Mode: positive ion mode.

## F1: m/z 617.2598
strong (>30%): 433.185 [C23H29O8+ (loss of C9H12O4)] 331.154 [C19H23O5+] 415.175 [C23H27O7+] 289.143 [C17H21O4+]
medium (5-30%): 355.154 [C21H23O5+] 385.164 [C22H25O6+] 451.196 [C23H31O9+ (loss of C9H10O3)] 151.039 [C8H7O3+] 397.165 [C23H25O6+] 301.143 [C18H21O4+]
ID: Likely formula C32H40O12 ([M+H]+, ion C32H41O12+). Estimated probability 0.94. It comes off at 6.0 min.

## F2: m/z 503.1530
strong (>30%): 459.162 [C22H28NaO9+ (loss of CO2)] 503.152 [C23H28NaO11+ precursor] 417.152 [C20H26NaO8+ (loss of C3H2O3)]
medium (5-30%): 435.090 [C18H20NaO11+ (loss of C5H8)] 331.079 [C15H16NaO7+ (loss of C8H12O4)] 391.100 [C17H20NaO9+ (loss of C6H8O2)] 147.044 [C9H7O2+]
weak (<5%): 433.074 [C18H18NaO11+ (loss of C5H10)] 373.089 [C17H18NaO8+ (loss of C6H10O3)]
ID: Likely formula C23H28O11 ([M+Na]+, ion C23H28NaO11+). Estimated probability 0.97. It comes off at 5.9 min.

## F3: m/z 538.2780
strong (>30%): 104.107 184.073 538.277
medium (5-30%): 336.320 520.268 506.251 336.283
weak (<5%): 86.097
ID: Not annotated. It comes off at 5.8 min.

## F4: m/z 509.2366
strong (>30%): 289.053 [C9H14NaO9+] 491.225 [C24H36NaO9+ (loss of H2O)] 287.037 [C9H12NaO9+] 509.236 [C24H38NaO10+ precursor]
medium (5-30%): 465.245 [C23H38NaO8+ (loss of CO2)] 336.308 271.044 [C11H11O8+] 245.062 [C8H14NaO7+] 336.274 362.669
ID: Likely formula C24H38O10 ([M+Na]+, ion C24H38NaO10+). Estimated probability 0.96. It comes off at 6.0 min.

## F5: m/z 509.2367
strong (>30%): 289.053 [C9H14NaO9+] 509.235 [C24H38NaO10+ precursor] 287.037 [C9H12NaO9+]
medium (5-30%): 465.247 [C23H38NaO8+ (loss of CO2)] 245.064 [C8H14NaO7+] 261.183 [C15H26NaO2+] 243.048 [C8H12NaO7+]
ID: Likely formula C24H38O10 ([M+Na]+, ion C24H38NaO10+). Estimated probability 0.97. It comes off at 6.1 min.

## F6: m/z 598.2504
strong (>30%): 147.044 [C9H7O2+] 395.096 [C18H19O10+]
medium (5-30%): 165.054 [C9H9O3+] 336.300 336.335 394.882 127.040 [C6H7O3+] 421.446 320.329
weak (<5%): 58.958
ID: Likely formula C28H36O13 ([M+NH4]+, ion C28H40NO13+). Estimated probability 0.96. It comes off at 6.1 min.

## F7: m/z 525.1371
strong (>30%): 481.147 [C24H26NaO9+ (loss of CO2)] 525.137 [C25H26NaO11+ precursor] 439.136 [C22H24NaO8+ (loss of C3H2O3)]
weak (<5%): 417.078
ID: Likely formula C25H26O11 ([M+Na]+, ion C25H26NaO11+). Estimated probability 0.95. It comes off at 6.0 min.

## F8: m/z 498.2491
strong (>30%): 144.102 [C7H14NO2+] 297.230
medium (5-30%): 498.248 [C28H36NO7+ precursor] 147.044 [C9H7O2+] 329.219
ID: Level 4: C28H36NO7+. It comes off at 5.9 min.

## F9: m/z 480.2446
strong (>30%): 179.143 [C12H19O+] 161.133 [C12H17+] 127.039 [C6H7O3+] 197.154 [C12H21O2+] 85.029 [C4H5O2+] 105.018 [C3H5O4+]
medium (5-30%): 145.050 [C6H9O4+] 231.050 [C9H11O7+] 159.029 [C6H7O5+] 109.029 [C6H5O2+]
ID: Likely formula C21H34O11 ([M+NH4]+, ion C21H38NO11+). Estimated probability 0.99. It comes off at 5.8 min.

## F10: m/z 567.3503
strong (>30%): 355.197 [C16H27N4O5+] 454.266 [C21H36N5O6+ (loss of C6H11NO)] 567.349 [C27H47N6O7+ precursor] 327.202 [C15H27N4O4+] 539.355 [C26H47N6O6+ (loss of CO)] 242.113 [C10H16N3O4+]
medium (5-30%): 426.271 [C20H36N5O5+ (loss of C7H11NO2)] 70.066 [C4H8N+] 224.102 [C10H14N3O3+] 468.281 [C22H38N5O6+ (loss of C5H9NO)]
ID: Likely formula C27H46N6O7 ([M+H]+, ion C27H47N6O7+). Class: Carboxylic acids and derivatives. Estimated probability 0.97. It comes off at 5.7 min.
Candidates for C27H46N6O7 [M+H]+, with the chance of each: Cyclo(glycylleucylvalylleucylprolylseryl), CC(C)CC1N=C(O)C(C(C)C)N=C(O)C(CC(C)C)N=C(O)CN=C(O)C(CO)N=C(O)C2CCCN2C1=O 9%; CCC(C)C1NC(=O)CNC(=O)C(CO)NC(=O)C2CCCN2C(=O)C(C(C)CC)NC(=O)C(C(C)C)NC1=O (in silico) 6%; none of these 85%

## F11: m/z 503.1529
strong (>30%): 459.162 [C22H28NaO9+ (loss of CO2)] 503.152 [C23H28NaO11+ precursor] 417.152 [C20H26NaO8+ (loss of C3H2O3)]
medium (5-30%): 435.090 [C18H20NaO11+ (loss of C5H8)] 459.222 331.075 391.097 399.142 [C20H24NaO7+ (loss of C3H4O4)]
weak (<5%): 305.668 114.032
ID: Likely formula C23H28O11 ([M+Na]+, ion C23H28NaO11+). Estimated probability 0.96. It comes off at 5.9 min.

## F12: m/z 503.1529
strong (>30%): 459.162 [C22H28NaO9+ (loss of CO2)] 503.153 [C23H28NaO11+ precursor] 417.152 [C20H26NaO8+ (loss of C3H2O3)]
medium (5-30%): 435.090 [C18H20NaO11+ (loss of C5H8)] 391.100 [C17H20NaO9+ (loss of C6H8O2)] 331.079 [C15H16NaO7+ (loss of C8H12O4)] 399.301
ID: Likely formula C23H28O11 ([M+Na]+, ion C23H28NaO11+). Estimated probability 0.97. It comes off at 5.9 min.

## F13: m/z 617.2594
strong (>30%): 433.185 [C23H29O8+ (loss of C9H12O4)] 289.143 [C17H21O4+] 331.154 [C19H23O5+] 415.175 [C23H27O7+]
medium (5-30%): 355.154 [C21H23O5+] 151.039 [C8H7O3+] 385.165 [C22H25O6+] 397.165 [C23H25O6+] 451.196 [C23H31O9+ (loss of C9H10O3)] 193.050 [C10H9O4+]
ID: Likely formula C32H40O12 ([M+H]+, ion C32H41O12+). Estimated probability 0.94. It comes off at 5.7 min.

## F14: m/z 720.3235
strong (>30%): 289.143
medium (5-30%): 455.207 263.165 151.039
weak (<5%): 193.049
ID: No confident match or formula. It comes off at 6.0 min.

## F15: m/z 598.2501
strong (>30%): 147.044 [C9H7O2+] 395.097 [C18H19O10+]
medium (5-30%): 165.055 [C9H9O3+] 109.029 [C6H5O2+] 91.111 75.085
ID: Likely formula C28H36O13 ([M+NH4]+, ion C28H40NO13+). Estimated probability 0.97. It comes off at 6.1 min.

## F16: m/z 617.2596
strong (>30%): 433.185 [C23H29O8+ (loss of C9H12O4)] 415.175 [C23H27O7+] 331.154 [C19H23O5+]
medium (5-30%): 289.143 [C17H21O4+] 385.165 [C22H25O6+] 355.154 [C21H23O5+] 451.196 [C23H31O9+ (loss of C9H10O3)] 397.164 [C23H25O6+] 151.039 [C8H7O3+] 193.050 [C10H9O4+]
ID: Likely formula C32H40O12 ([M+H]+, ion C32H41O12+). Estimated probability 0.94. It comes off at 6.0 min.

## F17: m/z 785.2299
strong (>30%): 177.055 [C10H9O3+] 301.070 [C16H13O6+]
medium (5-30%): 85.029 [C4H5O2+] 71.050 [C4H7O+] 339.107 [C16H19O8+] 129.055 [C6H9O3+] 321.097 [C16H17O7+] 195.066 [C10H11O4+]
weak (<5%): 184.074 127.040 [C6H7O3+]
ID: Composition C38H41O18+; not identified further. Class: Flavonoids. Estimated probability 0.99. It comes off at 5.8 min.

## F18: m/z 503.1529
strong (>30%): 503.152 [C23H28NaO11+ precursor] 435.089 [C18H20NaO11+ (loss of C5H8)] 459.162 [C22H28NaO9+ (loss of CO2)] 391.093 389.084 [C17H18NaO9+ (loss of C6H10O2)]
medium (5-30%): 433.073 [C18H18NaO11+ (loss of C5H10)] 391.146 329.063 [C15H14NaO7+ (loss of C8H14O4)] 331.079 [C15H16NaO7+ (loss of C8H12O4)] 307.081 [C15H15O7+ (loss of C8H13NaO4)]
ID: Likely formula C23H28O11 ([M+Na]+, ion C23H28NaO11+). Estimated probability 0.92. It comes off at 5.8 min.

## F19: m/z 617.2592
strong (>30%): 289.143 [C17H21O4+] 433.186 [C23H29O8+ (loss of C9H12O4)] 415.175 [C23H27O7+] 331.154 [C19H23O5+]
medium (5-30%): 385.164 [C22H25O6+] 151.039 [C8H7O3+] 355.154 [C21H23O5+] 193.049 [C10H9O4+] 451.196 [C23H31O9+ (loss of C9H10O3)] 263.164 [C16H23O3+]
ID: Likely formula C32H40O12 ([M+H]+, ion C32H41O12+). Estimated probability 0.94. It comes off at 5.7 min.

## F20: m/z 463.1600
strong (>30%): 147.044 [C9H7O2+] 215.106 [C14H15O2+] 301.071 [C16H13O6+ (loss of C7H14O4)]
medium (5-30%): 97.065 [C6H9O+] 177.091 [C11H13O2+] 336.310 463.160 [C23H27O10+ precursor] 336.363 291.878 70.946
ID: Tentative composition C23H27O10+. Estimated probability 0.76. It comes off at 6.0 min.

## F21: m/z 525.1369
strong (>30%): 481.147 [C24H26NaO9+ (loss of CO2)] 525.137 [C25H26NaO11+ precursor] 439.137 [C22H24NaO8+ (loss of C3H2O3)]
ID: Likely formula C25H26O11 ([M+Na]+, ion C25H26NaO11+). Estimated probability 0.96. It comes off at 6.0 min.

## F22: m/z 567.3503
strong (>30%): 454.265 [C21H36N5O6+ (loss of C6H11NO)] 355.197 [C16H27N4O5+] 567.349 [C27H47N6O7+ precursor] 327.202 [C15H27N4O4+] 539.354 [C26H47N6O6+ (loss of CO)] 242.114 [C10H16N3O4+] 426.272 [C20H36N5O5+ (loss of C7H11NO2)]
medium (5-30%): 70.066 [C4H8N+] 224.102 [C10H14N3O3+] 468.282 [C22H38N5O6+ (loss of C5H9NO)]
ID: Likely formula C27H46N6O7 ([M+H]+, ion C27H47N6O7+). Class: Carboxylic acids and derivatives. Estimated probability 0.96. It comes off at 5.7 min.
Candidates for C27H46N6O7 [M+H]+, with the chance of each: Cyclo(glycylleucylvalylleucylprolylseryl), CC(C)CC1N=C(O)C(C(C)C)N=C(O)C(CC(C)C)N=C(O)CN=C(O)C(CO)N=C(O)C2CCCN2C1=O 9%; CCC(C)C1NC(=O)CNC(=O)C(CO)NC(=O)C2CCCN2C(=O)C(C(C)CC)NC(=O)C(C(C)C)NC1=O (in silico) 6%; none of these 85%

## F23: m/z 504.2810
strong (>30%): 203.179 [C15H23+] 147.117 [C11H15+] 95.086 [C7H11+] 107.086 [C8H11+] 109.102 [C8H13+]
medium (5-30%): 133.101 [C10H13+] 81.070 [C6H9+] 119.086 [C9H11+] 105.070 [C8H9+] 127.039 [C6H7O3+]
ID: Likely formula C24H38O10 ([M+NH4]+, ion C24H42NO10+). Class: Prenol lipids. Estimated probability 0.97. It comes off at 6.1 min.

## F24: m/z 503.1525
strong (>30%): 503.152 [C23H28NaO11+ precursor] 435.090 [C18H20NaO11+ (loss of C5H8)] 459.162 [C22H28NaO9+ (loss of CO2)] 307.081 [C15H15O7+ (loss of C8H13NaO4)] 391.099 [C17H20NaO9+ (loss of C6H8O2)]
medium (5-30%): 329.063 [C15H14NaO7+ (loss of C8H14O4)] 391.138 [C20H23O8+ (loss of C3H5NaO3)] 433.074 [C18H18NaO11+ (loss of C5H10)] 389.084 [C17H18NaO9+ (loss of C6H10O2)] 417.152 [C20H26NaO8+ (loss of C3H2O3)]
ID: Likely formula C23H28O11 ([M+Na]+, ion C23H28NaO11+). Estimated probability 0.92. It comes off at 5.7 min.

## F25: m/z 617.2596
strong (>30%): 289.143 [C17H21O4+]
medium (5-30%): 151.039 [C8H7O3+] 455.206 [C26H31O7+ (loss of C6H10O5)] 433.185 [C23H29O8+ (loss of C9H12O4)] 617.257 [C32H41O12+ precursor] 193.050 [C10H9O4+] 263.165 [C16H23O3+] 415.173 331.154 [C19H23O5+]
weak (<5%): 451.196 [C23H31O9+ (loss of C9H10O3)]
ID: Likely formula C32H40O12 ([M+H]+, ion C32H41O12+). Class: Flavonoids. Estimated probability 0.91. It comes off at 5.8 min.

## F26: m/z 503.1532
strong (>30%): 459.162 [C22H28NaO9+ (loss of CO2)] 503.152 [C23H28NaO11+ precursor] 417.152 [C20H26NaO8+ (loss of C3H2O3)]
medium (5-30%): 435.090 [C18H20NaO11+ (loss of C5H8)] 391.100 [C17H20NaO9+ (loss of C6H8O2)] 331.078
weak (<5%): 147.044 [C9H7O2+]
ID: Likely formula C23H28O11 ([M+Na]+, ion C23H28NaO11+). Estimated probability 0.96. It comes off at 5.9 min.

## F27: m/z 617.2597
strong (>30%): 289.143 [C17H21O4+] 433.185 [C23H29O8+ (loss of C9H12O4)]
medium (5-30%): 331.154 [C19H23O5+] 151.039 [C8H7O3+] 415.176 [C23H27O7+] 355.153 455.206 [C26H31O7+ (loss of C6H10O5)] 385.165 [C22H25O6+] 193.049 [C10H9O4+] 263.164 [C16H23O3+]
ID: Likely formula C32H40O12 ([M+H]+, ion C32H41O12+). Estimated probability 0.93. It comes off at 5.9 min.

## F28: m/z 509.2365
strong (>30%): 289.053 [C9H14NaO9+] 287.037 [C9H12NaO9+] 509.237 [C24H38NaO10+ precursor]
medium (5-30%): 261.182 [C15H26NaO2+] 347.075 243.047 [C8H12NaO7+] 465.244 236.163 63.071
ID: Likely formula C24H38O10 ([M+Na]+, ion C24H38NaO10+). Estimated probability 0.94. It comes off at 6.1 min.

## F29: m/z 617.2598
strong (>30%): 289.143 [C17H21O4+] 433.187 [C23H29O8+ (loss of C9H12O4)]
medium (5-30%): 151.039 [C8H7O3+] 331.152 455.206 [C26H31O7+ (loss of C6H10O5)] 263.164 [C16H23O3+] 451.196 [C23H31O9+ (loss of C9H10O3)] 193.050 [C10H9O4+] 415.174 [C23H27O7+] 355.155 [C21H23O5+]
ID: Likely formula C32H40O12 ([M+H]+, ion C32H41O12+). Class: Flavonoids. Estimated probability 0.90. It comes off at 5.9 min.

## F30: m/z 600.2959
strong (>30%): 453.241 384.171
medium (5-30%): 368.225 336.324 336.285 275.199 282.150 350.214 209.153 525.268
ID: Not annotated. It comes off at 6.1 min.

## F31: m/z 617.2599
strong (>30%): 289.143 [C17H21O4+] 433.185 [C23H29O8+ (loss of C9H12O4)] 331.154 [C19H23O5+]
medium (5-30%): 415.175 [C23H27O7+] 385.164 [C22H25O6+] 355.154 [C21H23O5+] 151.039 [C8H7O3+] 451.195 455.207 [C26H31O7+ (loss of C6H10O5)] 193.049 [C10H9O4+]
ID: Likely formula C32H40O12 ([M+H]+, ion C32H41O12+). Estimated probability 0.94. It comes off at 5.9 min.

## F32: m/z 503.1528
strong (>30%): 459.163 [C22H28NaO9+ (loss of CO2)] 503.153 [C23H28NaO11+ precursor]
medium (5-30%): 417.152 [C20H26NaO8+ (loss of C3H2O3)] 435.090 [C18H20NaO11+ (loss of C5H8)] 331.080 [C15H16NaO7+ (loss of C8H12O4)] 399.301 450.651 147.044 [C9H7O2+] 122.116 335.061 [C12H15O11+ (loss of C11H13Na)]
ID: Likely formula C23H28O11 ([M+Na]+, ion C23H28NaO11+). Estimated probability 0.96. It comes off at 6.0 min.

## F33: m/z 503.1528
strong (>30%): 459.163 [C22H28NaO9+ (loss of CO2)] 503.152 [C23H28NaO11+ precursor]
medium (5-30%): 417.151 [C20H26NaO8+ (loss of C3H2O3)] 399.300 255.065 [C15H11O4+] 147.044 [C9H7O2+] 435.095 331.080 [C15H16NaO7+ (loss of C8H12O4)] 391.099 [C17H20NaO9+ (loss of C6H8O2)] 471.759
ID: Likely formula C23H28O11 ([M+Na]+, ion C23H28NaO11+). Estimated probability 0.96. It comes off at 5.9 min.

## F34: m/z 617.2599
strong (>30%): 289.143 [C17H21O4+] 433.186 [C23H29O8+ (loss of C9H12O4)]
medium (5-30%): 331.153 [C19H23O5+] 415.175 [C23H27O7+] 151.039 [C8H7O3+] 385.166 [C22H25O6+] 355.154 [C21H23O5+] 193.049 [C10H9O4+] 451.196 [C23H31O9+ (loss of C9H10O3)] 455.207 [C26H31O7+ (loss of C6H10O5)]
ID: Likely formula C32H40O12 ([M+H]+, ion C32H41O12+). Estimated probability 0.94. It comes off at 5.9 min.

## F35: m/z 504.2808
strong (>30%): 203.179 [C15H23+] 95.086 [C7H11+] 147.117 [C11H15+] 107.086 [C8H11+] 109.101 [C8H13+] 105.070 [C8H9+]
medium (5-30%): 81.070 [C6H9+] 119.086 [C9H11+] 133.101 [C10H13+] 121.101 [C9H13+]
ID: Likely formula C24H38O10 ([M+NH4]+, ion C24H42NO10+). Class: Prenol lipids. Estimated probability 0.99. It comes off at 6.1 min.

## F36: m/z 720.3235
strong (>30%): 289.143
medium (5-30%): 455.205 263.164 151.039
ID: Not annotated. It comes off at 6.0 min.

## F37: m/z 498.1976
strong (>30%): 147.044 [C9H7O2+]
medium (5-30%): 395.097 [C18H19O10+ (loss of C5H13NO)] 165.055 [C9H9O3+] 127.039 [C6H7O3+] 109.029 [C6H5O2+]
weak (<5%): 215.106 [C14H15O2+]
ID: Likely formula C23H28O11 ([M+NH4]+, ion C23H32NO11+). Class: Cinnamic acids and derivatives. Estimated probability 0.97. It comes off at 5.8 min.

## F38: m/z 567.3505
strong (>30%): 355.197 [C16H27N4O5+] 454.266 [C21H36N5O6+ (loss of C6H11NO)] 567.350 [C27H47N6O7+ precursor] 327.202 [C15H27N4O4+] 539.356 [C26H47N6O6+ (loss of CO)] 242.113 [C10H16N3O4+] 426.271 [C20H36N5O5+ (loss of C7H11NO2)]
medium (5-30%): 70.066 [C4H8N+] 468.282 [C22H38N5O6+ (loss of C5H9NO)] 224.103 [C10H14N3O3+]
ID: Likely formula C27H46N6O7 ([M+H]+, ion C27H47N6O7+). Class: Carboxylic acids and derivatives. Estimated probability 0.97. It comes off at 5.7 min.
Candidates for C27H46N6O7 [M+H]+, with the chance of each: Cyclo(glycylleucylvalylleucylprolylseryl), CC(C)CC1N=C(O)C(C(C)C)N=C(O)C(CC(C)C)N=C(O)CN=C(O)C(CO)N=C(O)C2CCCN2C1=O 9%; CCC(C)C1NC(=O)CNC(=O)C(CO)NC(=O)C2CCCN2C(=O)C(C(C)CC)NC(=O)C(C(C)C)NC1=O (in silico) 6%; none of these 85%

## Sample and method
Source: Citrus hystrix
MS platform: Orbitrap Fusion
Material: leaf
Setting: botanical garden, adult live plants
Study: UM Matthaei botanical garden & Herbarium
Tags: Plant peptides
